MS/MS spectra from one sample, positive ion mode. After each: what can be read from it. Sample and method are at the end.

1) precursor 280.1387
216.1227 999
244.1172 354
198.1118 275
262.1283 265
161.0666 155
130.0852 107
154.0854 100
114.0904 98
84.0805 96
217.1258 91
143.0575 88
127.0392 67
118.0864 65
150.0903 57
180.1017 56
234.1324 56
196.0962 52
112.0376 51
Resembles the [M+H]+ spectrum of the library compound (CC(C)(C)C(N)C(=O)OCC(=O)C(O)C(O)C(O)CO, m/z 294.1547); the precursor differs by -CH2. Likely C11H21NO7, observed as [M+H]+. Treat the relationship as a lead only. Retention time: 0.3 min.
Peak formulas, by exact mass: m/z 84.0805 C5H10N+ | m/z 114.0904 C6H12NO+ | m/z 118.0864 C5H12NO2+ | m/z 130.0852 C6H12NO2+ | m/z 150.0903 C9H12NO+ | m/z 154.0854 C8H12NO2+ | m/z 196.0962 C10H14NO3+ (loss of CH8O4) | m/z 198.1118 C10H16NO3+ (loss of CH6O4) | m/z 216.1227 C10H18NO4+ (loss of CH2O2 + H2O) | m/z 234.1324 C10H20NO5+ (loss of CH2O2) | m/z 244.1172 C11H18NO5+ (loss of 2 H2O) | m/z 262.1283 C11H20NO6+ (loss of H2O)

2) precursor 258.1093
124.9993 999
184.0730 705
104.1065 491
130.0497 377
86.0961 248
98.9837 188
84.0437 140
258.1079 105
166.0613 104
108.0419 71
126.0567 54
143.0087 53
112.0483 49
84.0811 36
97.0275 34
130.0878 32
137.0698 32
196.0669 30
Level 3: C8H20NO6P | [M+H]+ | Glycero-3-phosphocholine or isomer | C[N+](C)(C)CCOP(=O)([O-])OCC(O)CO. (Glycerophospholipids). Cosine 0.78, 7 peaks. Retention time: 0.3 min.
Peak formulas, by exact mass: m/z 86.0961 C5H12N+ | m/z 98.9837 H4O4P+ | m/z 104.1065 C5H14NO+ | m/z 124.9993 C2H6O4P+ | m/z 166.0613 C5H13NO3P+ (loss of C3H8O3) | m/z 184.0730 C5H15NO4P+ (loss of C3H6O2) | m/z 258.1079 C8H21NO6P+ precursor

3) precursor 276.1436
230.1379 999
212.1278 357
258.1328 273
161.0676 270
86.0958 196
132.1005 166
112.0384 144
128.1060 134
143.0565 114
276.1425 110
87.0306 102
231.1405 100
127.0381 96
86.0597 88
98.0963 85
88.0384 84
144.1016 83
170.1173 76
Ion formula C12H22NO6+; adduct and structure open. Class: Carboxylic acids and derivatives. Retention time: 0.4 min.
Peak formulas, by exact mass: m/z 86.0597 C4H8NO+ | m/z 86.0958 C5H12N+ | m/z 88.0384 C3H6NO2+ | m/z 98.0963 C6H12N+ | m/z 112.0384 C5H6NO2+ | m/z 127.0381 C6H7O3+ | m/z 128.1060 C7H14NO+ | m/z 132.1005 C6H14NO2+ | m/z 144.1016 C7H14NO2+ | m/z 170.1173 C9H16NO2+ | m/z 212.1278 C11H18NO3+ (loss of CH2O2 + H2O) | m/z 230.1379 C11H20NO4+ (loss of CH2O2) | m/z 258.1328 C12H20NO5+ (loss of H2O) | m/z 276.1425 C12H22NO6+ precursor

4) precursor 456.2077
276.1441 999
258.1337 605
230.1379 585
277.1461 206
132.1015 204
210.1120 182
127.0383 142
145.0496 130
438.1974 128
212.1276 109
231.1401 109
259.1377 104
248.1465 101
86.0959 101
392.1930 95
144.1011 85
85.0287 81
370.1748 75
C18H34NO12+; most likely C18H33NO12 as [M+H]+. No structure assigned. Retention time: 0.4 min.
Peak formulas, by exact mass: m/z 85.0287 C4H5O2+ | m/z 86.0959 C5H12N+ | m/z 127.0383 C6H7O3+ | m/z 132.1015 C6H14NO2+ | m/z 144.1011 C7H14NO2+ | m/z 145.0496 C6H9O4+ | m/z 210.1120 C11H16NO3+ | m/z 212.1276 C11H18NO3+ | m/z 230.1379 C11H20NO4+ | m/z 248.1465 C11H22NO5+ | m/z 258.1337 C12H20NO5+ | m/z 276.1441 C12H22NO6+ | m/z 392.1930 C17H30NO9+ (loss of CH2O2 + H2O) | m/z 438.1974 C18H32NO11+ (loss of H2O)
Chance of each structure for C18H33NO12 [M+H]+: CC(C)CC(NCC1(O)OCC(O)C(OC2OC(CO)C(O)C(O)C2O)C1O)C(=O)O, p=0.23 | CC(C)CC(NCC1(O)OC(CO)C(OC2OC(CO)C(O)C(O)C2O)C1O)C(=O)O, p=0.13 | none of these, p=0.64

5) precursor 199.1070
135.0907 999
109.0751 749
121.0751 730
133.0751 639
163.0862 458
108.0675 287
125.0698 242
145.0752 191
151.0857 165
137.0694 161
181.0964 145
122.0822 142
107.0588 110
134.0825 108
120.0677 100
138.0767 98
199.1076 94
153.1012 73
C9H15N2O3+; most likely C9H14N2O3 as [M+H]+. No structure assigned. Class: Diazines. Retention time: 0.5 min.
Peak formulas, by exact mass: m/z 107.0588 C6H7N2+ (loss of C3H8O3) | m/z 109.0751 C6H9N2+ (loss of C3H6O3) | m/z 121.0751 C7H9N2+ (loss of C2H6O3) | m/z 122.0822 C4H12NO3+ (loss of C5H3N) | m/z 125.0698 C6H9N2O+ (loss of C3H6O2) | m/z 133.0751 C8H9N2+ (loss of CH6O3) | m/z 135.0907 C8H11N2+ (loss of CH2O2 + H2O) | m/z 137.0694 C7H9N2O+ (loss of C2H6O2) | m/z 145.0752 C9H9N2+ (loss of 3 H2O) | m/z 151.0857 C8H11N2O+ (loss of CH4O2) | m/z 153.1012 C8H13N2O+ (loss of CH2O2) | m/z 163.0862 C9H11N2O+ (loss of 2 H2O) | m/z 181.0964 C9H13N2O2+ (loss of H2O) | m/z 199.1076 C9H15N2O3+ precursor
Chance of each structure for C9H14N2O3 [M+H]+: 2-Methyl-3-(2',3',4'-trihydroxybutyl)pyrazine, Cc1nccnc1CC(O)C(O)CO, p=0.36 | 4-(6-methylpyrazin-2-yl)butane-1,2,3-triol, Cc1cncc(CC(O)C(O)CO)n1, p=0.17 | none of these, p=0.47

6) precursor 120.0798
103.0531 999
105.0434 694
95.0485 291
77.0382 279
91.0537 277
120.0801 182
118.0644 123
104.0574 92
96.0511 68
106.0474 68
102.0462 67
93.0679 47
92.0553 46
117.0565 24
Ion formula C8H10N+; adduct and structure open. Retention time: 0.5 min.
Peak formulas, by exact mass: m/z 77.0382 C6H5+ (loss of C2H5N) | m/z 91.0537 C7H7+ (loss of CH3N) | m/z 93.0679 C7H9+ (loss of HCN) | m/z 103.0531 C8H7+ (loss of NH3) | m/z 120.0801 C8H10N+ precursor

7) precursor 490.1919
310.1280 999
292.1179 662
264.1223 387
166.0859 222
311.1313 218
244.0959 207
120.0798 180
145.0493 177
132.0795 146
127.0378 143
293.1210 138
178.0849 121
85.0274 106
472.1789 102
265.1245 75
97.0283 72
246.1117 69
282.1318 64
C21H32NO12+; most likely C21H31NO12 as [M+H]+. No structure assigned. Class: Carboxylic acids and derivatives. Retention time: 0.6 min.
Peak formulas, by exact mass: m/z 85.0274 C4H5O2+ | m/z 97.0283 C5H5O2+ | m/z 120.0798 C8H10N+ | m/z 127.0378 C6H7O3+ | m/z 132.0795 C9H10N+ | m/z 145.0493 C6H9O4+ | m/z 166.0859 C9H12NO2+ | m/z 178.0849 C10H12NO2+ | m/z 244.0959 C14H14NO3+ | m/z 246.1117 C14H16NO3+ | m/z 264.1223 C14H18NO4+ | m/z 282.1318 C14H20NO5+ | m/z 292.1179 C15H18NO5+ | m/z 310.1280 C15H20NO6+ | m/z 472.1789 C21H30NO11+ (loss of H2O)
Chance of each structure for C21H31NO12 [M+H]+: O=C(O)C(Cc1ccccc1)NCC1(O)OCC(O)C(OC2OC(CO)C(O)C(O)C2O)C1O, p=0.24 | O=C(O)C(Cc1ccccc1)NCC1(O)OC(CO)C(OC2OC(CO)C(O)C(O)C2O)C1O (in silico), p=0.06 | none of these, p=0.70

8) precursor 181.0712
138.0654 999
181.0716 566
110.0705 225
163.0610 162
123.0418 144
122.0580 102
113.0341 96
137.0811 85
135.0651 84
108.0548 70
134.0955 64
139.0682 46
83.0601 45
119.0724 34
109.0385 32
[M+H]+, C7H8N4O2, Cn1cnc2c1c(=O)[nH]c(=O)n2C, Theobromine [level 2] Isomers are not excluded. Belongs to Imidazopyrimidines. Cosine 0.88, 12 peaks. Retention time: 0.6 min.
Peak formulas, by exact mass: m/z 83.0601 C4H7N2+ (loss of C3H2N2O2) | m/z 108.0548 C5H6N3+ (loss of C2H3NO2) | m/z 109.0385 C5H5N2O+ (loss of C2H4N2O) | m/z 110.0705 C5H8N3+ (loss of C2HNO2) | m/z 113.0341 C4H5N2O2+ (loss of C3H4N2) | m/z 135.0651 C6H7N4+ (loss of CH2O2) | m/z 137.0811 C6H9N4+ (loss of CO2) | m/z 138.0654 C6H8N3O+ (loss of HNCO) | m/z 163.0610 C7H7N4O+ (loss of H2O) | m/z 181.0716 C7H9N4O2+ precursor

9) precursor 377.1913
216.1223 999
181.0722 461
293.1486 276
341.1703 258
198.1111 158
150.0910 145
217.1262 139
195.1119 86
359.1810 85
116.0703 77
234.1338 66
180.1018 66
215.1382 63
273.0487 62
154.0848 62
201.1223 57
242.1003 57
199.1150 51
C16H29N2O8+; most likely C16H28N2O8 as [M+H]+. No structure assigned. Class: Carboxylic acids and derivatives. Retention time: 0.7 min.
Peak formulas, by exact mass: m/z 116.0703 C5H10NO2+ | m/z 150.0910 C9H12NO+ | m/z 154.0848 C8H12NO2+ | m/z 180.1018 C10H14NO2+ | m/z 195.1119 C10H15N2O2+ | m/z 198.1111 C10H16NO3+ | m/z 201.1223 C9H17N2O3+ | m/z 215.1382 C10H19N2O3+ | m/z 216.1223 C10H18NO4+ | m/z 234.1338 C10H20NO5+ | m/z 242.1003 C11H16NO5+ | m/z 293.1486 C15H21N2O4+ (loss of CH8O4) | m/z 341.1703 C16H25N2O6+ (loss of 2 H2O) | m/z 359.1810 C16H27N2O7+ (loss of H2O)
Chance of each structure for C16H28N2O8 [M+H]+: CC(C)C(NCC(=O)C(O)C(O)C(O)CO)C(=O)N1CCCC1C(=O)O (in silico), p=0.17 | none of these, p=0.83

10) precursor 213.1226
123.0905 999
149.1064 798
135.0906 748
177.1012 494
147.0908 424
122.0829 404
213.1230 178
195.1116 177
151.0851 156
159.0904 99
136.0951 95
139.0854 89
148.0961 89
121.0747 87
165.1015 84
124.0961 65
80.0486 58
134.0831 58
C10H17N2O3+; most likely C10H16N2O3 as [M+H]+. No structure assigned. Class: Diazines. Retention time: 0.7 min.
Peak formulas, by exact mass: m/z 80.0486 C5H6N+ | m/z 121.0747 C7H9N2+ (loss of C3H8O3) | m/z 123.0905 C7H11N2+ (loss of C3H6O3) | m/z 135.0906 C8H11N2+ (loss of C2H6O3) | m/z 139.0854 C7H11N2O+ (loss of C3H6O2) | m/z 147.0908 C9H11N2+ (loss of CH6O3) | m/z 149.1064 C9H13N2+ (loss of CH2O2 + H2O) | m/z 151.0851 C8H11N2O+ (loss of C2H6O2) | m/z 159.0904 C10H11N2+ (loss of 3 H2O) | m/z 165.1015 C9H13N2O+ (loss of CH4O2) | m/z 177.1012 C10H13N2O+ (loss of 2 H2O) | m/z 195.1116 C10H15N2O2+ (loss of H2O) | m/z 213.1230 C10H17N2O3+ precursor
Chance of each structure for C10H16N2O3 [M+H]+: 4-(5,6-dimethylpyrazin-2-yl)butane-1,2,3-triol, Cc1ncc(CC(O)C(O)CO)nc1C, p=0.13 | Cc1cnc(C)c(CC(O)C(O)CO)n1 (in silico), p=0.06 | Cc1cnc(CC(O)C(O)CO)c(C)n1 (in silico), p=0.03 | none of these, p=0.78

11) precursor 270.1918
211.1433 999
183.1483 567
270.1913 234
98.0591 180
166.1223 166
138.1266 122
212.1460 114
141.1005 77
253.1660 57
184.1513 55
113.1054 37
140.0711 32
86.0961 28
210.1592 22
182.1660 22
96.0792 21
C12H24N5O2+; most likely C12H23N5O2 as [M+H]+. No structure assigned. Class: Carboxylic acids and derivatives. Retention time: 0.7 min.
Peak formulas, by exact mass: m/z 98.0591 C5H8NO+ | m/z 138.1266 C9H16N+ | m/z 141.1005 C7H13N2O+ | m/z 166.1223 C10H16NO+ | m/z 183.1483 C10H19N2O+ (loss of C2H5N3O) | m/z 211.1433 C11H19N2O2+ (loss of CH5N3) | m/z 253.1660 C12H21N4O2+ (loss of NH3) | m/z 270.1913 C12H24N5O2+ precursor
Chance of each structure for C12H23N5O2 [M+H]+: cyclo(L-Leu-Arg), CC(C)CC1NC(=O)C(CCCNC(=N)N)NC1=O, p=0.44 | CCC(C)C1NC(=O)C(CCCNC(=N)N)NC1=O (in silico), p=0.07 | none of these, p=0.49

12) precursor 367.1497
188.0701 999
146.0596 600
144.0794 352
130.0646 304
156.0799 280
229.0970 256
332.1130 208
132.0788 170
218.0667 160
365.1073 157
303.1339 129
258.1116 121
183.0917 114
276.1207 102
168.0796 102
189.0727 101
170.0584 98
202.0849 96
Level 3: C17H22N2O7 | [M+H]+ | 1-beta-D-Glucopyranosyl-L-tryptophan or isomer | NC(Cc1cn(C2OC(CO)C(O)C(O)C2O)c2ccccc12)C(=O)O. (Nucleoside and nucleotide analogues). Retention time: 0.8 min.
Peak formulas, by exact mass: m/z 130.0646 C9H8N+ | m/z 132.0788 C9H10N+ | m/z 144.0794 C10H10N+ | m/z 146.0596 C9H8NO+ | m/z 156.0799 C11H10N+ | m/z 168.0796 C12H10N+ | m/z 170.0584 C11H8NO+ | m/z 183.0917 C12H11N2+ | m/z 188.0701 C11H10NO2+ | m/z 202.0849 C12H12NO2+ | m/z 218.0667 C8H12NO6+ | m/z 229.0970 C13H13N2O2+ | m/z 258.1116 C15H16NO3+ | m/z 276.1207 C15H18NO4+ (loss of C2H5NO3) | m/z 303.1339 C16H19N2O4+ (loss of CH2O2 + H2O) | m/z 332.1130 C17H18NO6+ (loss of H2O + NH3)

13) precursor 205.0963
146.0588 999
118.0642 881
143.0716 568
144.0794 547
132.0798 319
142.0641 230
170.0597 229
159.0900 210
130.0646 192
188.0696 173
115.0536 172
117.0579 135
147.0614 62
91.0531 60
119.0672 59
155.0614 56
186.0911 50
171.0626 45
Level 2: Tryptophan | C11H12N2O2 | [M+H]+ | NC(Cc1c[nH]c2ccccc12)C(=O)O. Belongs to Organoheterocyclic compounds > Indoles and derivatives. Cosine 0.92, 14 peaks. Retention time: 0.9 min.
Peak formulas, by exact mass: m/z 91.0531 C7H7+ | m/z 115.0536 C9H7+ (loss of C2H6N2O2) | m/z 118.0642 C8H8N+ (loss of C3H5NO2) | m/z 130.0646 C9H8N+ indolylmethyl (quinolinium) | m/z 132.0798 C9H10N+ (loss of C2H3NO2) | m/z 142.0641 C10H8N+ (loss of CH5NO2) | m/z 144.0794 C10H10N+ (loss of CH3NO2) | m/z 146.0588 C9H8NO+ (loss of C2H5NO) | m/z 159.0900 C10H11N2+ tryptophan immonium | m/z 170.0597 C11H8NO+ (loss of H2O + NH3) | m/z 188.0696 C11H10NO2+ (loss of NH3)

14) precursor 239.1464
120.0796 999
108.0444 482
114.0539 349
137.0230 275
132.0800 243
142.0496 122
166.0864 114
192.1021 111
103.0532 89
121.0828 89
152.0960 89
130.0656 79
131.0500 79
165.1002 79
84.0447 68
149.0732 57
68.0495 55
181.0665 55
No confident match or formula. Retention time: 1.0 min.

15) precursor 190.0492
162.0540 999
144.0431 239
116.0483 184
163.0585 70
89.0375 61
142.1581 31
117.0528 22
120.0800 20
[M+H]+ of Kynurenic acid (C10H7NO3); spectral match. OC(=O)c1cc(O)c2ccccc2n1 The spectrum does not separate it from 1-oxo-1,2-dihydroisoquinoline-3-carboxylic acid (O=C(O)c1cc2ccccc2c(=O)[nH]1). Compound class: Quinolines and derivatives. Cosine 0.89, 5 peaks. Retention time: 1.4 min.
Peak formulas, by exact mass: m/z 89.0375 C7H5+ | m/z 116.0483 C8H6N+ (loss of C2H2O3) | m/z 144.0431 C9H6NO+ (loss of CH2O2) | m/z 162.0540 C9H8NO2+ (loss of CO)

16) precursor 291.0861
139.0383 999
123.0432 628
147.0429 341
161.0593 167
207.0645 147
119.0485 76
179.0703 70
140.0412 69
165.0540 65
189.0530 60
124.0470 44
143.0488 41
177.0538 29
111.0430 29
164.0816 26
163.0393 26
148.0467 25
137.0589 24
epicatechin, C15H14O6, [M+H]+, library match (level 2). SMILES C1(c2ccc(O)c(O)c2)Oc2cc(O)cc(O)c2CC1O Could also be 3`,4,4`,5,7-Pentahydroxyflavan (Oc1cc(O)c2c(c1)OC(c1ccc(O)c(O)c1)CC2O). Compound class: Phenylpropanoids and polyketides / Flavonoids. Retention time: 1.6 min.
Peak formulas, by exact mass: m/z 111.0430 C6H7O2+ | m/z 119.0485 C8H7O+ | m/z 123.0432 C7H7O2+ | m/z 139.0383 C7H7O3+ | m/z 143.0488 C10H7O+ | m/z 147.0429 C9H7O2+ | m/z 161.0593 C10H9O2+ | m/z 163.0393 C9H7O3+ | m/z 165.0540 C9H9O3+ | m/z 177.0538 C10H9O3+ | m/z 179.0703 C10H11O3+ | m/z 189.0530 C11H9O3+ | m/z 207.0645 C11H11O4+ (loss of C4H4O2)

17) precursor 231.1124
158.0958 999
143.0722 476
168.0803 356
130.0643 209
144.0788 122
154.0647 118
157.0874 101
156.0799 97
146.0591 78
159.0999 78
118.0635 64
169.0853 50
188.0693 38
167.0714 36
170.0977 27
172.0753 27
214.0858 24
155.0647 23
[M+H]+, C13H14N2O2, CC1NC(C(=O)O)Cc2c1[nH]c1ccccc21, Tetrahydroharman-3-carboxylic acid [level 2]. Compound class: Alkaloids and derivatives / Harmala alkaloids. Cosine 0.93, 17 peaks. Retention time: 1.9 min.
Peak formulas, by exact mass: m/z 118.0635 C8H8N+ | m/z 130.0643 C9H8N+ indolylmethyl (quinolinium) | m/z 144.0788 C10H10N+ (loss of C3H5NO2) | m/z 146.0591 C9H8NO+ (loss of C4H7NO) | m/z 154.0647 C11H8N+ (loss of C2H7NO2) | m/z 156.0799 C11H10N+ (loss of C2H5NO2) | m/z 158.0958 C11H12N+ (loss of C2H3NO2) | m/z 168.0803 C12H10N+ (loss of CH5NO2) | m/z 188.0693 C11H10NO2+ (loss of C2H5N) | m/z 214.0858 C13H12NO2+ (loss of NH3)

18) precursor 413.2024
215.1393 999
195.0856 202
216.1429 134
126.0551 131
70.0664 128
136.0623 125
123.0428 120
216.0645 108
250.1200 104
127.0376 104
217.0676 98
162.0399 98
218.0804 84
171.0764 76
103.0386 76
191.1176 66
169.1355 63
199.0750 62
Unassigned. Retention time: 2.2 min.

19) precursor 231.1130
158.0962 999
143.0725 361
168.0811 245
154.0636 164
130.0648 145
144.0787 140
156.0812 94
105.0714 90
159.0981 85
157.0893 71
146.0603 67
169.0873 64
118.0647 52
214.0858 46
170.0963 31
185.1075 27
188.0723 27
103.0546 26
Putatively Tetrahydroharman-3-carboxylic acid (C13H14N2O2, [M+H]+): CC1NC(C(=O)O)Cc2c1[nH]c1ccccc21. Class: Alkaloids and derivatives / Harmala alkaloids. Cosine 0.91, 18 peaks. Retention time: 2.7 min.
Peak formulas, by exact mass: m/z 118.0647 C8H8N+ | m/z 130.0648 C9H8N+ indolylmethyl (quinolinium) | m/z 146.0603 C9H8NO+ (loss of C4H7NO) | m/z 154.0636 C11H8N+ (loss of C2H7NO2) | m/z 156.0812 C11H10N+ (loss of C2H5NO2) | m/z 158.0962 C11H12N+ (loss of C2H3NO2) | m/z 168.0811 C12H10N+ (loss of CH5NO2) | m/z 170.0963 C12H12N+ (loss of CH3NO2) | m/z 214.0858 C13H12NO2+ (loss of NH3)

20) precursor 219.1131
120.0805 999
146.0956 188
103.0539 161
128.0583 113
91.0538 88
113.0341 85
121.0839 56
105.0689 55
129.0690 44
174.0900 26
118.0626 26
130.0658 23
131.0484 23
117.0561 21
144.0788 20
C12H15N2O2+; most likely C12H14N2O2 as [M+H]+. No structure assigned. Class: Carboxylic acids and derivatives. Retention time: 2.9 min.
Peak formulas, by exact mass: m/z 91.0538 C7H7+ | m/z 103.0539 C8H7+ | m/z 105.0689 C8H9+ | m/z 113.0341 C4H5N2O2+ | m/z 120.0805 C8H10N+ (loss of C4H5NO2) | m/z 129.0690 C10H9+ (loss of C2H6N2O2) | m/z 146.0956 C10H12N+ (loss of C2H3NO2)
Chance of each structure for C12H14N2O2 [M+H]+: Cyclo(L-Phe-Ala), CC1NC(=O)C(Cc2ccccc2)NC1=O, p=0.45 | none of these, p=0.55

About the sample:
Source given for the study: food metagenome
MS platform: maXis
Extract: ethanol-water (19:1)
Method: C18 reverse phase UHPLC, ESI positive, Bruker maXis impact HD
Material: Chocolate_syrup_thin_type
Setting: solid material, frozen
Food category: food_source_plant
Study: GFOP - Food - Beverage - Data set 1
Repository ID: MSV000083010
